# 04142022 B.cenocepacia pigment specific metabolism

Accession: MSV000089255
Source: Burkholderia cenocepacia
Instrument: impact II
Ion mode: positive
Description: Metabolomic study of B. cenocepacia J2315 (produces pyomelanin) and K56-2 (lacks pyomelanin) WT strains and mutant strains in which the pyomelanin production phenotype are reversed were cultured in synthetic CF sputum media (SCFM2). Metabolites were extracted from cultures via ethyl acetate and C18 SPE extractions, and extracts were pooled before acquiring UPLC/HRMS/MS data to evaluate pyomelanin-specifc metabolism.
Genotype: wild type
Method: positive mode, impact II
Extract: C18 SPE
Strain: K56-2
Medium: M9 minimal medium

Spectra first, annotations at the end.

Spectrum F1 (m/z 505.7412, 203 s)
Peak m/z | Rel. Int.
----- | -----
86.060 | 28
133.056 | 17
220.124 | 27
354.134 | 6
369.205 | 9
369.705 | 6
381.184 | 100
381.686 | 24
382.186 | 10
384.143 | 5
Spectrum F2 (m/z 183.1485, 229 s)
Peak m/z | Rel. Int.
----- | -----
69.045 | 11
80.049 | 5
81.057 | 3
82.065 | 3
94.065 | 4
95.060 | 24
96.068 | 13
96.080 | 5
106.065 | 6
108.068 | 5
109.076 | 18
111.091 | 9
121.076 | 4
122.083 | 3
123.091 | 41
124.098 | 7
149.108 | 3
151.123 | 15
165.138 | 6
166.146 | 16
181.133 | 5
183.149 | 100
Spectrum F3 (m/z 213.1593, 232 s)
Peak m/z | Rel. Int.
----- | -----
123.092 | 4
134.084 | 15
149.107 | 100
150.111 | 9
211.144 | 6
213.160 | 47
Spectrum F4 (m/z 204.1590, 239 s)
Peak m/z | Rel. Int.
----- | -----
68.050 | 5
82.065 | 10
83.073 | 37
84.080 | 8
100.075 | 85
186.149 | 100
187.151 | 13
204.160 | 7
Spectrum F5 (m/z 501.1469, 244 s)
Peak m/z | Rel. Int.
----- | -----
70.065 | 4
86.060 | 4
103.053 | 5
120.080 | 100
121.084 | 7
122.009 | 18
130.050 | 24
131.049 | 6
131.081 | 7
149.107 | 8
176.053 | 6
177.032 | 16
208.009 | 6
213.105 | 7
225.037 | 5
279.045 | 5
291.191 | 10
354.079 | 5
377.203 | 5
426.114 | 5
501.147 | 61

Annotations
F1 (505.7412): No confident match or formula.
F2 (183.1485): The ion is C10H19N2O+.
Peak assignments: 183.149: precursor; 165.138: C10H17N2+; 151.123: C9H15N2+; 149.108: C9H13N2+; 123.091: C7H11N2+; 121.076: C7H9N2+; 111.091: C6H11N2+; 109.076: C6H9N2+; 106.065: C7H8N+; 96.080: C6H10N+; 95.060: C5H7N2+; 94.065: C6H8N+; 82.065: C5H8N+; 80.049: C5H6N+; 69.045: C3H5N2+
F3 (213.1593): Likely formula C11H20N2O2 ([M+H]+, ion C11H21N2O2+).
Peak assignments: 213.160: precursor; 149.107: C9H13N2+; 123.092: C7H11N2+
F4 (204.1590): The ion is C10H22NO3+.
Peak assignments: 204.160: precursor; 186.149: C10H20NO2+; 100.075: C5H10NO+; 84.080: C5H10N+; 82.065: C5H8N+; 68.050: C4H6N+
F5 (501.1469): Likely formula C20H28N4O7S2 ([M+H]+, ion C20H29N4O7S2+). Class: Polypeptides.
Candidates for C20H28N4O7S2 [M+H]+, with the chance of each: CSSCC(NC(=O)CCC(NC(=O)C(N)Cc1ccccc1)C(=O)O)C(=O)NCC(=O)O (in silico): 13%; none of these: 87%
Peak assignments: 501.147: precursor; 426.114: C18H24N3O5S2+; 213.105: C10H17N2OS+; 208.009: C6H10NO3S2+; 176.053: C10H10NS+; 149.107: C9H13N2+; 131.081: C5H11N2O2+; 131.049: C9H7O+; 130.050: C5H8NO3+; 120.080: C8H10N+; 103.053: C8H7+; 86.060: C4H8NO+; 70.065: C4H8N+
